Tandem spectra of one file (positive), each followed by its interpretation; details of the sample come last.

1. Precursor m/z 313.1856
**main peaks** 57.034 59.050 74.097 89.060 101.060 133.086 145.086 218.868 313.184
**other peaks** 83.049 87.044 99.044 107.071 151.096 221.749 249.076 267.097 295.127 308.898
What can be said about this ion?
Fragment formulas: 101.060 C5H9O2+, 89.060 C4H9O2+. C13H29O8+; most likely C13H28O8 as [M+H]+. No structure assigned. Likely class: Glycerolipids. (p = 0.97). Eluted at 115 s.
Chance of each structure for C13H28O8 [M+H]+: OCCOCCOCCOCC(O)COCCOCCO (in silico): 0.13; OCCOCCOCCOCC(CO)OCCOCCO: 0.08; OCCOCCOCC(COCCO)OCCOCCO: 0.04; pentaerythritol ethoxylate (3/4 EO/OH), OCCOCC(COCCO)(COCCO)COCCO: 0.03; something else: 0.72

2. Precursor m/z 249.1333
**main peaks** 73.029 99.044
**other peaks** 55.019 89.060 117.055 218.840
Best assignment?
The ion is C11H21O6+. (p = 0.99). Eluted at 133 s.
Chance of each structure for C11H20O6 [M+H]+: 2-[2-[2-(2-hydroxyethoxy)ethoxy]ethoxy]ethyl prop-2-enoate, C=CC(=O)OCCOCCOCCOCCO: 0.23; O=C1CCOCCOCCOCCOCCO1 (in silico): 0.04; something else: 0.73

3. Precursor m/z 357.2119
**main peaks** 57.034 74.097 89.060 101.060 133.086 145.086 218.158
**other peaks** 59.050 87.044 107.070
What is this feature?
C15H33O9+; most likely C15H32O9 as [M+H]+. No structure assigned. Likely class: Glycerolipids. (p = 0.97). Eluted at 136 s.
Chance of each structure for C15H32O9 [M+H]+: 1,3-bis[2-[2-(2-hydroxyethoxy)ethoxy]ethoxy]propan-2-ol, OCCOCCOCCOCC(O)COCCOCCOCCO: 0.16; something else: 0.84

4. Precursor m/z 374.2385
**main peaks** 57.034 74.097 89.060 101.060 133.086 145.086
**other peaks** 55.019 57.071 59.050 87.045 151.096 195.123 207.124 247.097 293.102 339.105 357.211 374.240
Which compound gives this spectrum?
Main product ions: 101.060 C5H9O2+, 89.060 C4H9O2+. The ion is C15H36NO9+. Likely class: Glycerolipids. (p = 1.00). Eluted at 136 s.

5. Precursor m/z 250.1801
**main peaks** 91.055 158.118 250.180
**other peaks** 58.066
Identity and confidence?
C15H24NO2+; most likely C15H24NO2 as [M]+. No structure assigned. (p = 0.91). Eluted at 138 s.
Chance of each structure: C[N+](C)(CCCCCC(=O)O)Cc1ccccc1 as [M]+ (in silico): 0.21; 8-(benzylamino)octanoic acid, O=C(O)CCCCCCCNCc1ccccc1 as [M+H]+: 0.03; something else: 0.76

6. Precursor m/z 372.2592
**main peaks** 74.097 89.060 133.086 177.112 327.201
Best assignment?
The ion is C16H38NO8+. (p = 0.99). Eluted at 151 s.

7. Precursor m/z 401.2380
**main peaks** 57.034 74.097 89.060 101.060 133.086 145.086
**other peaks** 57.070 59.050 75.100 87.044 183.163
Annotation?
Fragment formulas: 133.086 C6H13O3+, 101.060 C5H9O2+, 89.060 C4H9O2+, 57.034 C3H5O+. C17H37O10+; most likely C17H36O10 as [M+H]+. No structure assigned. (p = 0.95). Eluted at 155 s.
Chance of each structure for C17H36O10 [M+H]+: OCCOCCOCCOCCOCC(O)COCCOCCOCCO (in silico): 0.08; OCCOCCOCCOCCOCC(CO)OCCOCCOCCO (in silico): 0.03; something else: 0.89

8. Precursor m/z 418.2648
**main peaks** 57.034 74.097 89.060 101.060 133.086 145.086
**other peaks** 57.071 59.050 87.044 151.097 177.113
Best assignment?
Main product ions: 151.097 C6H15O4+, 145.086 C7H13O3+, 133.086 C6H13O3+, 101.060 C5H9O2+, 89.060 C4H9O2+, 57.034 C3H5O+. The ion is C17H40NO10+. (p = 0.99). Eluted at 156 s.

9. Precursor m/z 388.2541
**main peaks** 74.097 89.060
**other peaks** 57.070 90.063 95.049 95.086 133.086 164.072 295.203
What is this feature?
The ion is C16H38NO9+. Likely class: Organooxygen compounds. (p = 0.91). Eluted at 171 s.

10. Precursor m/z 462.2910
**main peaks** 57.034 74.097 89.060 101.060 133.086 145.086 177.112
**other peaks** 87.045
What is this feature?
Main product ions: 133.086 C6H13O3+, 89.060 C4H9O2+. The ion is C19H44NO11+. Likely class: Glycerolipids. (p = 0.99). Eluted at 171 s.

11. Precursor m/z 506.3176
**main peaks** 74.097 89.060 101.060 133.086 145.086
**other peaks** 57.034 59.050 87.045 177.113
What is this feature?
C21H48NO12+; most likely C21H44O12 as [M+NH4]+. No structure assigned. (p = 0.97). Eluted at 185 s.
Chance of each structure for C21H44O12 [M+NH4]+: OCCOCCOCCOCCOCCOCC(O)COCCOCCOCCOCCO (in silico): 0.06; OCCOCCOCCOCCOCCOCCOCC(O)COCCOCCOCCO (in silico): 0.06; something else: 0.88

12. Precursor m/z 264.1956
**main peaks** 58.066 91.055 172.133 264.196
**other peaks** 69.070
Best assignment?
Peaks explained: 172.133 C9H18NO2+, 91.055 C7H7+, 69.070 C5H9+, 58.066 C3H8N+. C16H26NO2+; most likely C16H26NO2 as [M]+. No structure assigned. (p = 0.91). Eluted at 199 s.
Chance of each structure: COC(=O)CCCCC[N+](C)(C)Cc1ccccc1 as [M]+ (in silico): 0.21; methyl 6-[benzyl(ethyl)amino]hexanoate, CCN(CCCCCC(=O)OC)Cc1ccccc1 as [M+H]+: 0.09; something else: 0.70

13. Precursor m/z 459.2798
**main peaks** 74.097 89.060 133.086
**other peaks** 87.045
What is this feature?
C20H42O11, seen as [M+H]+; assigned to decaethylene glycol, OCCOCCOCCOCCOCCOCCOCCOCCOCCOCCO. Likely class: Organooxygen compounds. (p = 0.91). Eluted at 200 s.
Chance of each structure for C20H42O11 [M+H]+: decaethylene glycol, OCCOCCOCCOCCOCCOCCOCCOCCOCCOCCO: 0.91; something else: 0.09

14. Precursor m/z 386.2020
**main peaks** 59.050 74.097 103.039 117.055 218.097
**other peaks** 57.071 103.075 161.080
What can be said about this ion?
The ion is C15H32NO10+. Likely class: Carboxylic acids and derivatives. (p = 0.97). Eluted at 207 s.

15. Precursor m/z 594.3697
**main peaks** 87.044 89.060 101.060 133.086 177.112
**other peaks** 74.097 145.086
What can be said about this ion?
C25H56NO14+; most likely C25H52O14 as [M+NH4]+. No structure assigned. Likely class: Glycerolipids. (p = 0.96). Eluted at 210 s.
Chance of each structure for C25H52O14 [M+NH4]+: OCCOCCOCCOCCOCCOCCOCC(O)COCCOCCOCCOCCOCCO (in silico): 0.07; OCCOCCOCCOCCOCCOCCOCCOCCOCCOCCOCCOCC(O)CO (in silico): 0.05; COC(O)COCCOCCOCCOCCOCCOCCOCCOCCOCCOCCOCCO: 0.04; OCCOCCOCCOCCOCCOCCOCCOCC(O)COCCOCCOCCOCCO (in silico): 0.03; something else: 0.81

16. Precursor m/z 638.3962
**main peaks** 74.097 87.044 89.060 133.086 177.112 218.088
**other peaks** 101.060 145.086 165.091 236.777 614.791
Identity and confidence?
C27H60NO15+; most likely C27H56O15 as [M+NH4]+. No structure assigned. Likely class: Glycerolipids. (p = 0.92). Eluted at 220 s.
Chance of each structure for C27H56O15 [M+NH4]+: OCCOCCOCCOCCOCCOCCOCCOCCOCCOCCOCCOCOCCOCCO: 0.11; OCCOCCOCCOCCOCCOCCOCC(O)COCCOCCOCCOCCOCCOCCO (in silico): 0.10; something else: 0.79

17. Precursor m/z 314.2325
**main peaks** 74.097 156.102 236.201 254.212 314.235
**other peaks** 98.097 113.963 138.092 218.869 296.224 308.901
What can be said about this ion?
Fragments: 254.212 C15H28NO2+, 236.201 C15H26NO+, 156.102 C8H14NO2+, 74.097 C4H12N+. The ion is C17H32NO4+. (p = 0.97). Eluted at 225 s.

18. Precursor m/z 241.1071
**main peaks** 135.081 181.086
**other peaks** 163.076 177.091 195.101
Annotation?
The ion is C12H17O5+. (p = 1.00). Eluted at 239 s.

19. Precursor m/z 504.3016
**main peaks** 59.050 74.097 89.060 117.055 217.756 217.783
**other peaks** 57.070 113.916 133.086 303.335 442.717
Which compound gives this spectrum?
Peaks explained: 117.055 C5H9O3+, 89.060 C4H9O2+, 59.050 C3H7O+. The ion is C21H46NO12+. (p = 0.98). Eluted at 243 s.

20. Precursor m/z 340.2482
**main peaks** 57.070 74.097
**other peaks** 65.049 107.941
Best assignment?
Main product ions: 74.097 C4H12N+, 57.070 C4H9+. The ion is C19H34NO4+. (p = 1.00). Eluted at 353 s.
Chance of each structure for C19H30O4 [M+NH4]+: Rapanone, CCCCCCCCCCCCCC1=C(O)C(=O)C=C(O)C1=O: 0.30; something else: 0.70

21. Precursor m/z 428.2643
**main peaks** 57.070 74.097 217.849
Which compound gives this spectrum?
The ion is C22H38NO7+. (p = 0.90). Eluted at 371 s.

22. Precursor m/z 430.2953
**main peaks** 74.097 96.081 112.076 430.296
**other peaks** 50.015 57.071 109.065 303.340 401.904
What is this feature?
The ion is C26H40NO4+. (p = 0.98). Eluted at 389 s.

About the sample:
Source given for the study: environmental samples
Instrument: Q Exactive
Method: LC-MS/MS positive mode, Q Exactive
Material: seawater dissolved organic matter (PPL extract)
Setting: shipboard incubation experiment
Study: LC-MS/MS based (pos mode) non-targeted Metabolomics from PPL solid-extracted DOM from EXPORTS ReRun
Keywords: dom, EXPORTS, Marine Metabolomics
